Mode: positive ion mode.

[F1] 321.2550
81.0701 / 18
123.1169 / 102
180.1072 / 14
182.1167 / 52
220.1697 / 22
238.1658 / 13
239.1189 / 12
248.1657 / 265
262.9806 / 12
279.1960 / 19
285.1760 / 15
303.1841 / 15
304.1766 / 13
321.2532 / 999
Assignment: Fragment formulas: 248.1657 C15H22NO2+, 182.1167 C10H16NO2+, 123.1169 C9H15+. C19H33N2O2+; most likely C19H32N2O2 as [M+H]+. No structure assigned. Retention 0.5 min.

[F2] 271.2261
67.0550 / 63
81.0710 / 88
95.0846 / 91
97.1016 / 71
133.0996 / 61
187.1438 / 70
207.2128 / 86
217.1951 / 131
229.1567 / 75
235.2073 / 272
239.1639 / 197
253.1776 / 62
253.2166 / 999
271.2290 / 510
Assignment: Assigned ions: 253.2166 C16H29O2+, 235.2073 C16H27O+, 217.1951 C16H25+, 95.0846 C7H11+. C16H31O3+; most likely C16H30O3 as [M+H]+. No structure assigned. Retention 0.7 min.
Possible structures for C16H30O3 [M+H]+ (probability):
- 8-Oxohexadecanoic acid, CCCCCCCCC(=O)CCCCCCC(=O)O 0.08
- 4-keto palmitic acid, CCCCCCCCCCCCC(=O)CCC(=O)O 0.05
- 9-Oxohexadecanoic acid, CCCCCCCC(=O)CCCCCCCC(=O)O 0.03
- other 0.84

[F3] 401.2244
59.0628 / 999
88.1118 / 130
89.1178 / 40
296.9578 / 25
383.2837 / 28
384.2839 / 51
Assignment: Unassigned. Retention 0.9 min.

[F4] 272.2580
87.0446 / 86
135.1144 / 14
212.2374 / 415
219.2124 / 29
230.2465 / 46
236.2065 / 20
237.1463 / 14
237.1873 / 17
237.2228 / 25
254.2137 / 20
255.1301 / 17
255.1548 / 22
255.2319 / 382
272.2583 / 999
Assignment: Fragments: 255.2319 C16H31O2+, 237.2228 C16H29O+, 230.2465 C14H32NO+, 212.2374 C14H30N+, 87.0446 C4H7O2+. C16H34NO2+; most likely C16H33NO2 as [M+H]+. No structure assigned. Retention 1.2 min.
Possible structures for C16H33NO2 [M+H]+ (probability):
- CCCCCCCCCCCCNCCOC(C)=O (in silico) 0.13
- other 0.87

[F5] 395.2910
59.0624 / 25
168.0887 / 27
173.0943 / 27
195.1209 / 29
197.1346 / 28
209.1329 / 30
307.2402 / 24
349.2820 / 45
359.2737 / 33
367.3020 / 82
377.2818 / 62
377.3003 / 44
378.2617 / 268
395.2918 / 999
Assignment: Ion formula C22H39N2O4+; adduct and structure open. Retention 1.4 min.

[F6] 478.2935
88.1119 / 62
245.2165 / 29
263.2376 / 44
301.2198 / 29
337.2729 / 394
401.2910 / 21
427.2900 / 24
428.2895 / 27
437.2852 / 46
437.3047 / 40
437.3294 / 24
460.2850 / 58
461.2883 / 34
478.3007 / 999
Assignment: Peaks explained: 460.2850 C23H43NO6P+, 337.2729 C21H37O3+, 88.1119 C5H14N+. [M+H]+ of LPE 18:2, C23H44NO7P (rule-based lipid annotation). Retention 1.4 min.

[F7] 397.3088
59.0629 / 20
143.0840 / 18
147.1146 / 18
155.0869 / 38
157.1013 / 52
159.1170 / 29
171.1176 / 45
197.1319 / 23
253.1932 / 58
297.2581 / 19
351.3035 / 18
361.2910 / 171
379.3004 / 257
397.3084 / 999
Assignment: Tentative composition C27H41O2+. Class: Steroids and steroid derivatives. Retention 1.5 min.

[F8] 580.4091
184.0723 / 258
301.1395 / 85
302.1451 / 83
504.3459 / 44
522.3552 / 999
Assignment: No confident match or formula. Retention 1.6 min.

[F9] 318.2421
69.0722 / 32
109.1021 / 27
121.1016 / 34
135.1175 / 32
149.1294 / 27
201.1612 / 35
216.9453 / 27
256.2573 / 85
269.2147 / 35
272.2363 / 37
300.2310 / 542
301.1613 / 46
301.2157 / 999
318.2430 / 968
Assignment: Fragments: 301.2157 C20H29O2+, 300.2310 C20H30NO+. Ion formula C20H32NO2+; adduct and structure open. Retention 1.7 min.

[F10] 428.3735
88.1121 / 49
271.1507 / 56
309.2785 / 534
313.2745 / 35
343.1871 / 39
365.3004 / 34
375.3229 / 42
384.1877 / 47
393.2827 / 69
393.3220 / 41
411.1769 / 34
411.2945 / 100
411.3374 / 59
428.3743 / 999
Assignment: Peaks explained: 313.2745 C19H37O3+, 309.2785 C20H37O2+, 88.1121 C5H14N+. Ion formula C25H50NO4+; adduct and structure open. Retention 1.8 min.

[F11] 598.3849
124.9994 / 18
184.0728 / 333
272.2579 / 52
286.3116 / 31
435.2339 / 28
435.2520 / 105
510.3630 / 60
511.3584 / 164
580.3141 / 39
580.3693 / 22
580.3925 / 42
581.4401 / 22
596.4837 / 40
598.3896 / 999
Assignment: Fragment formulas: 435.2520 C21H40O7P+, 272.2579 C16H34NO2+, 184.0728 C5H15NO4P+. Lipid: LPC 24:5 (C32H56NO7P, [M+H]+). The chain is known only by its carbons and double bonds. Retention 1.9 min.

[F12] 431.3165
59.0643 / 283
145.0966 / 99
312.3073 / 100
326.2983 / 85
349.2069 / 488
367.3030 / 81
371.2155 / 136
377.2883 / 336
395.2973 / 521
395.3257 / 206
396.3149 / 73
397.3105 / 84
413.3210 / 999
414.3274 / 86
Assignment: Unassigned. Retention 1.9 min.

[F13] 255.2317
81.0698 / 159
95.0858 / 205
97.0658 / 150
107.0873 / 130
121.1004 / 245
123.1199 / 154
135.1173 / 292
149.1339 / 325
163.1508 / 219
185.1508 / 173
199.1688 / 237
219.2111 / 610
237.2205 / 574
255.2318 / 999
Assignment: Fragment formulas: 237.2205 C16H29O+, 219.2111 C16H27+, 135.1173 C10H15+, 121.1004 C9H13+. Ion formula C16H31O2+; adduct and structure open. Retention 2.1 min.

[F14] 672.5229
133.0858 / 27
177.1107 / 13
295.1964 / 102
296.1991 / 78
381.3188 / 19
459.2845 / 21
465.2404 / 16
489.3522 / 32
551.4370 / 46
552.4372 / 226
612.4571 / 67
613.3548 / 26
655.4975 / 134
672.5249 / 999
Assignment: Unknown. Retention 2.3 min.

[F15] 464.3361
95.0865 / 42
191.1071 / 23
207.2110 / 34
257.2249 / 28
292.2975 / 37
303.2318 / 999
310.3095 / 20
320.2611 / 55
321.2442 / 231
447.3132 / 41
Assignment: Peaks explained: 321.2442 C20H33O3+, 303.2318 C20H31O2+. Ion formula C27H46NO5+; adduct and structure open. Retention 2.3 min.
Possible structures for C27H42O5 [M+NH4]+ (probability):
- CC(C)CCCC(C)C1CCC2C(=CC(=O)OC3(C)CCC(O)CC3=O)C(=O)CCC21C 0.18
- other 0.82

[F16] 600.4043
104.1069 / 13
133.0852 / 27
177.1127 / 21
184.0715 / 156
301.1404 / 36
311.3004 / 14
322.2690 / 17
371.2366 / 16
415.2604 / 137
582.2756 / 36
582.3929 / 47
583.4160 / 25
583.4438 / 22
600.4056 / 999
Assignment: Fragments: 582.3929 C32H57NO6P+, 415.2604 C22H40O5P+, 371.2366 C20H36O4P+, 301.1404 C11H26O7P+. lysophosphatidylcholine; LPC 24:4; C32H58NO7P; [M+H]+. The chain is known only by its carbons and double bonds. Retention 2.4 min.

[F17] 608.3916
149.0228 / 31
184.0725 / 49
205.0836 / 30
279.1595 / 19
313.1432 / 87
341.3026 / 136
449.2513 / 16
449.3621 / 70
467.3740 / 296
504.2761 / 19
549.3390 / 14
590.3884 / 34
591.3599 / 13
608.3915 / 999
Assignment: Assigned ions: 467.3740 C28H51O5+, 449.3621 C28H49O4+, 341.3026 C21H41O3+. Ion formula C30H59NO9P+; adduct and structure open. Class: Glycerophospholipids. Retention 2.8 min.

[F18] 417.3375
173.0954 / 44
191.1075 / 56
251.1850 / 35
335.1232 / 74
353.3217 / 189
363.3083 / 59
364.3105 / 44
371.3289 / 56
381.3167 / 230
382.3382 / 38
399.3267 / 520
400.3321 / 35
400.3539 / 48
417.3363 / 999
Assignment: Fragments: 399.3267 C27H43O2+, 381.3167 C27H41O+, 353.3217 C26H41+, 191.1075 C12H15O2+. Ion formula C27H45O3+; adduct and structure open. Class: Steroids and steroid derivatives. Retention 3.0 min.

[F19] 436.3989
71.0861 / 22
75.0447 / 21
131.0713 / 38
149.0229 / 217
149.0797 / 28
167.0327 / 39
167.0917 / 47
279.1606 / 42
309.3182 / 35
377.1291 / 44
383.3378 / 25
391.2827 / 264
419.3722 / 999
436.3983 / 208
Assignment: Fragment formulas: 419.3722 C24H51O5+, 167.0917 C6H15O5+. C24H54NO5+; most likely C24H50O5 as [M+NH4]+. No structure assigned. Class: Glycerolipids. Retention 3.9 min.
Possible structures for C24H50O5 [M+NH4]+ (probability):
- CC(C)CCCCCCCCCCCCCCCOCC(O)COCC(O)CO 0.27
- 3-(2-hydroxy-3-octadecoxypropoxy)propane-1,2-diol, CCCCCCCCCCCCCCCCCCOCC(O)COCC(O)CO 0.26
- CCCCCCC(C)CCCCCCCCCCOCC(O)COCC(O)CO 0.05
- CC(C)CCCCCCCCCCCCCCCOC(CO)COCC(O)CO 0.04
- 2-[2-[2-(2-hexadecoxyethoxy)ethoxy]ethoxy]ethanol, CCCCCCCCCCCCCCCCOCCOCCOCCOCCO 0.03
- other 0.35

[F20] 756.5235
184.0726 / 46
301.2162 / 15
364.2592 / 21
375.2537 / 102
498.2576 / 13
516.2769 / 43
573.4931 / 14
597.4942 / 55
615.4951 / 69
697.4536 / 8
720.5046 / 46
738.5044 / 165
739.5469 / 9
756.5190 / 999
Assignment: Peaks explained: 738.5044 C41H73NO8P+, 375.2537 C23H35O4+. Ion formula C41H75NO9P+; adduct and structure open. Class: Glycerophospholipids. Retention 4.2 min.

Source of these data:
Organism: Mus musculus
Treatment: BSA (control)
Method: QTOF positive mode
Material: macrophages
Genotype: RAGE knockout
Title: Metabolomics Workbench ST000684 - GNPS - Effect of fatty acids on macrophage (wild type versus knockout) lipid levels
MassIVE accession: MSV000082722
